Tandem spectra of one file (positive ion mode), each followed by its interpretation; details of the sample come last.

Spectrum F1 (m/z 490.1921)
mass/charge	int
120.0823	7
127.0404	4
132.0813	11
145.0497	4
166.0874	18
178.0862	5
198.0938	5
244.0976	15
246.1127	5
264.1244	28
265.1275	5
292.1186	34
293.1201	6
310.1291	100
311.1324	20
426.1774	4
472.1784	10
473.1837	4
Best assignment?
Assigned ions: 310.1291 C15H20NO6+, 292.1186 C15H18NO5+, 264.1244 C14H18NO4+, 166.0874 C9H12NO2+. C21H32NO12+; most likely C21H31NO12 as [M+H]+. No structure assigned. Confidence 0.99. Observed at 0.5 min.
Candidates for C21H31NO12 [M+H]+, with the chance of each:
- O=C(O)C(Cc1ccccc1)NCC1(O)OCC(O)C(OC2OC(CO)C(O)C(O)C2O)C1O: 0.24
- O=C(O)C(Cc1ccccc1)NCC1(O)OC(CO)C(OC2OC(CO)C(O)C(O)C2O)C1O (in silico): 0.06
- other: 0.70

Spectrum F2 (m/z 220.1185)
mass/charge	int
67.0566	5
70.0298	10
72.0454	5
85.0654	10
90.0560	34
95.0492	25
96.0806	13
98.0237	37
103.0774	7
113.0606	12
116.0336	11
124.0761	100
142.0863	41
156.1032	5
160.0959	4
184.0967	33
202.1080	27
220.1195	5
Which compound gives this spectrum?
Assigned ions: 142.0863 C7H12NO2+, 124.0761 C7H10NO+. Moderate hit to pantothenic acid, CC(C)(CO)C(O)C(=O)NCCC(=O)O; C9H17NO5 as [M+H]+. The formula is firmer than the structure. Observed at 0.6 min.

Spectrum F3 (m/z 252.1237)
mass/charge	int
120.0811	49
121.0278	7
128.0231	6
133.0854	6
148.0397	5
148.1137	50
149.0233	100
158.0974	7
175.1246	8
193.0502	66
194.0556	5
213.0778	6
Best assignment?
Fragment formulas: 193.0502 C10H9O4+, 149.0233 C8H5O3+, 148.1137 C10H14N+. Ion formula C13H18NO4+; adduct and structure open. Confidence 0.99. Observed at 0.8 min.
Candidates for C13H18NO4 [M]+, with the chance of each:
- 2-(2-carboxybenzoyl)oxyethyl-trimethylazanium, C[N+](C)(C)CCOC(=O)c1ccccc1C(=O)O: 0.30
- C[N+](C)(C)CCOC(=O)c1ccc(C(=O)O)cc1 (in silico): 0.04
- C[N+](C)(C)CCOC(=O)c1ccc2c(c1)OCO2 (in silico): 0.03
- other: 0.63

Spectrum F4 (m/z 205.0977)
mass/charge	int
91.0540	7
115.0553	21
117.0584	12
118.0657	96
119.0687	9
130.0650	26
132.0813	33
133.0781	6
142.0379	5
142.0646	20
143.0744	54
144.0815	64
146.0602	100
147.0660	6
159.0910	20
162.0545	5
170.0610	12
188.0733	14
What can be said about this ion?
Assigned ions: 146.0602 C9H8NO+, 144.0815 C10H10N+, 132.0813 C9H10N+, 118.0657 C8H8N+. Tryptophan, C11H12N2O2, [M+H]+, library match (level 2). SMILES NC(Cc1c[nH]c2ccccc12)C(=O)O. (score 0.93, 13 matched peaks). Observed at 0.9 min.

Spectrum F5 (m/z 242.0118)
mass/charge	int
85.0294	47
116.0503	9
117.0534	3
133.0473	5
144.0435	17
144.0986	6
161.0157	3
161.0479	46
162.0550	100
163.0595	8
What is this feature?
Main product ions: 162.0550 C9H8NO2+, 116.0503 C8H6N+, 85.0294 C4H5O2+. C9H8NO5S+; most likely C9H7NO5S as [M+H]+. No structure assigned. Confidence 0.95. Observed at 1.7 min.
Candidates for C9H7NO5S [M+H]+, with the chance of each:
- (2-oxo-1H-quinolin-8-yl) hydrogen sulfate, O=c1ccc2cccc(OS(=O)(=O)O)c2[nH]1: 0.24
- (8-hydroxyquinolin-5-yl) hydrogen sulfate, O=S(=O)(O)Oc1ccc(O)c2ncccc12: 0.10
- 2,8-Quinolinediol 2-sulfate, O=S(=O)(O)Oc1ccc2cccc(O)c2n1: 0.03
- other: 0.63

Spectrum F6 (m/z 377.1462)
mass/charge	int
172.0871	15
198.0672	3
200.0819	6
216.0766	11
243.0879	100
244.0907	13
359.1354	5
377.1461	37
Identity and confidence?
Assigned ions: 359.1354 C17H19N4O5+, 200.0819 C11H10N3O+, 172.0871 C10H10N3+. Level 2: Riboflavin | C17H20N4O6 | [M+H]+ | n1c(O)c2nc3cc(C)c(C)cc3n(CC(O)C(O)C(O)CO)c-2nc1=O. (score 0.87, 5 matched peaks). Observed at 3.3 min.

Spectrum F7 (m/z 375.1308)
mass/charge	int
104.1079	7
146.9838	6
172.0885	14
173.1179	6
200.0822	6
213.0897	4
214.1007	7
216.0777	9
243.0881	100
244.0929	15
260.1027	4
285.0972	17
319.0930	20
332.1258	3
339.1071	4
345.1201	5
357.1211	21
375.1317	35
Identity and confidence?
Fragment formulas: 357.1211 C17H17N4O5+, 319.0930 C15H15N2O6+. C17H19N4O6+; most likely C17H18N4O6 as [M+H]+. No structure assigned. Likely class: Pteridines and derivatives. Confidence 0.95. Observed at 3.4 min.
Candidates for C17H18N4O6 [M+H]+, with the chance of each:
- Cc1cc2nc3c(=O)[nH]c(=O)nc-3n(CC(O)C(O)C(=O)CO)c2cc1C: 0.27
- Cc1cc2nc3c(=O)[nH]c(=O)nc-3n(CC3OC(O)C(O)C3O)c2cc1C: 0.06
- other: 0.67

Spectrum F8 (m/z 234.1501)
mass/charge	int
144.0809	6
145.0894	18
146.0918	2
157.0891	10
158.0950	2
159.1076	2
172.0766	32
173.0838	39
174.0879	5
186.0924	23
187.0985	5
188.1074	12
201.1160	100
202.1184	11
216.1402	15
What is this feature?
Main product ions: 216.1402 C14H18NO+, 188.1074 C12H14NO+, 186.0924 C12H12NO+, 172.0766 C11H10NO+. Ion formula C14H20NO2+; adduct and structure open. Confidence 1.00. Observed at 3.9 min.

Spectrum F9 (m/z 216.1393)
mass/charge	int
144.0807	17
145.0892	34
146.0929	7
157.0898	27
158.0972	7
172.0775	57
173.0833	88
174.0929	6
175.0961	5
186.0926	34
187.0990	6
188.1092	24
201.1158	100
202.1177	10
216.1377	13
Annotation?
Ion formula C14H18NO+; adduct and structure open. Confidence 0.98. Observed at 4.0 min.

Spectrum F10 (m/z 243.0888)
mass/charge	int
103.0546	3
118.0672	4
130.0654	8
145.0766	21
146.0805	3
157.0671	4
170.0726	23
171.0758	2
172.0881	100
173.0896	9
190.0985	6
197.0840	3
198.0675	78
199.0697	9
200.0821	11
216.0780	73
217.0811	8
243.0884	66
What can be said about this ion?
Assigned ions: 198.0675 C11H8N3O+, 172.0881 C10H10N3+. [M+H]+, C12H10N4O2, Cc1cc2nc3nc(O)nc(O)c3nc2cc1C, lumichrome [level 2]. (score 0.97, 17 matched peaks). Observed at 4.0 min.

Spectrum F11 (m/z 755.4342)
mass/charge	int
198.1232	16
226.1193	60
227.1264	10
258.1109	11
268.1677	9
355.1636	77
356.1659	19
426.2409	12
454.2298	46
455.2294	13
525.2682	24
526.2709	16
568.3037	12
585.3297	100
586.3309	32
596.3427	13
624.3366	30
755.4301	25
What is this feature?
Fragments: 624.3366 C28H46N7O9+, 226.1193 C10H16N3O3+. C34H59N8O11+; most likely C34H58N8O11 as [M+H]+. No structure assigned. Confidence 0.90. Observed at 4.0 min.

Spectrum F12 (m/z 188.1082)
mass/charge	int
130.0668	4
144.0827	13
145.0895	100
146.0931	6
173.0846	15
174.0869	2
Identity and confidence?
C12H14NO+; most likely C12H13NO as [M+H]+. No structure assigned. Confidence 0.96. Observed at 4.1 min.

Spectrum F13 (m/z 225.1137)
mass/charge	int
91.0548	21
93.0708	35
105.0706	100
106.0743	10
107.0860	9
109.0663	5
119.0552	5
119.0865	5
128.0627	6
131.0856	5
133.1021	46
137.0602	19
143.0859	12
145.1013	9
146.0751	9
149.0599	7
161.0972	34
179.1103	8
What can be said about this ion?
Fragments: 161.0972 C11H13O+, 105.0706 C8H9+, 93.0708 C7H9+. Level 3: related to the [M+H]+ ion of Loliolide, CC1(C)CC(O)CC2(C)OC(=O)C=C12, with +CO (+27.9949 Da). That gives C12H16O4 ([M+H]+). The link is tentative. Observed at 4.1 min.

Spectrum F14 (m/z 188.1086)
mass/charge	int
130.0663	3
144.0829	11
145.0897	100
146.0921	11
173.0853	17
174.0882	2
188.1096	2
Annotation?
C12H14NO+; most likely C12H13NO as [M+H]+. No structure assigned. Confidence 0.96. Observed at 4.2 min.

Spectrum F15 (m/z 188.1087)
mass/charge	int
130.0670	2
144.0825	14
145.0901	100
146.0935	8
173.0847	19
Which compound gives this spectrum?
C12H14NO+; most likely C12H13NO as [M+H]+. No structure assigned. Confidence 0.96. Observed at 4.2 min.

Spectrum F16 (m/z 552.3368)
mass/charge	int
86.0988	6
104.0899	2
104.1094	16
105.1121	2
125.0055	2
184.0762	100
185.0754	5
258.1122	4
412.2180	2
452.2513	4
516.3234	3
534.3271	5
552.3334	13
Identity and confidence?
No annotation. Observed at 5.4 min.

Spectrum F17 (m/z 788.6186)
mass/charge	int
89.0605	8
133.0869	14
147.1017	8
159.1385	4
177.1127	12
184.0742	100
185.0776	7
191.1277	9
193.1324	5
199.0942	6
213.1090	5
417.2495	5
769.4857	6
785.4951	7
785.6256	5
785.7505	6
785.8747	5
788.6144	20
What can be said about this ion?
Assigned ions: 191.1277 C9H19O4+, 184.0742 C5H15NO4P+, 147.1017 C7H15O3+. [M+H]+ of PC 36:1, C44H86NO8P (rule-based lipid annotation). Observed at 13.1 min.

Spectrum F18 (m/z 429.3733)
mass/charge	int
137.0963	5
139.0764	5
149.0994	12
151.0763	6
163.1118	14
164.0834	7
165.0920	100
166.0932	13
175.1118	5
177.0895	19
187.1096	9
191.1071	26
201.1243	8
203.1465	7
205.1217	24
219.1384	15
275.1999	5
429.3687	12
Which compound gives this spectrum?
Main product ions: 191.1071 C12H15O2+, 165.0920 C10H13O2+. Ion formula C29H49O2+; adduct and structure open. Likely class: Prenol lipids. Confidence 0.99. Observed at 13.2 min.
Candidates, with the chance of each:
- Cc1c(C)c2c(c(C)c1O)C=CC(C)(CCCC(C)CCCC(C)CCCC(C)C)O2 as [M+H]+: 0.12
- Tocopherylquinone, CC1=C(C)C(=O)C(CCC(C)(O)CCCC(C)CCCC(C)CCCC(C)C)=C(C)C1=O as [M+H-H2O]+: 0.09
- Cc1c(C)c2c(c(C)c1O)CCC(C)(CCCC(C)CCCC(C)CCCC(C)(C)O)O2 as [M+H-H2O]+: 0.04
- 13-hydroxy-alpha-tocopherol, Cc1c(C)c2c(c(C)c1O)CCC(C)(CCCC(C)CCCC(C)CCCC(C)CO)O2 as [M+H-H2O]+: 0.03
- other: 0.72

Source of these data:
Source given for the study: food metagenome
MS platform: maXis
Extract: ethanol
Material: food and beverage
Method: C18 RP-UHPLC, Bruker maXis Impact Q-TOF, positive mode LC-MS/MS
Title: Global Foodomics dataset 3500
